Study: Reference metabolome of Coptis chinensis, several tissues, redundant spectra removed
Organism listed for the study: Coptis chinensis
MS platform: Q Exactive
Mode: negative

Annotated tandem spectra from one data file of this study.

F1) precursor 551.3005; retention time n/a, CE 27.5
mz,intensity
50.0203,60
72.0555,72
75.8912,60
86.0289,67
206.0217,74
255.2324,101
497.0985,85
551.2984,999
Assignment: No annotation.

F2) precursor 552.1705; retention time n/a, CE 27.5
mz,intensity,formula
59.0138,36,
71.0138,94,C3H3O2-
73.0295,595,C3H5O2-
78.9590,131,O3P-
84.0453,36,
85.0294,77,C4H5O2-
96.9696,135,H2O4P-
110.0975,22,
125.0967,22,
128.1078,36,
130.0876,37,
134.0975,38,
140.1084,22,
142.1232,25,
152.1081,999,C9H14NO-
164.1079,115,C10H14NO-
170.1189,428,C9H16NO2-
182.1189,30,
191.0564,244,C7H11O6-
192.0601,138,
194.1185,23,
214.1092,165,C10H16NO4-
256.1195,28,
259.0223,32,
274.1002,39,
274.1298,839,C12H20NO6-
454.1945,753,C18H32NO12-
479.0666,22,
Assignment: Level 4: C18H35NO16P-.

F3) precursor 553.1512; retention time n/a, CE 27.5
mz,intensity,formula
59.0137,32,
139.0399,15,
152.0114,120,C7H4O4-•
181.0658,15,
193.0658,12,
197.0610,10,
208.0540,10,
209.0610,45,C14H9O2-
213.0560,12,
225.0558,79,C14H9O3-
237.0561,35,
238.0650,47,
241.0509,15,
253.0509,250,C15H9O4-
253.0873,85,C16H13O3-
256.0743,26,
269.0457,999,C15H9O5-
271.0978,819,C16H15O4-
281.0457,637,C16H9O5-
283.0979,24,
553.1514,820,precursor
Assignment: Composition C32H25O9-; not identified further. (p = 0.99)
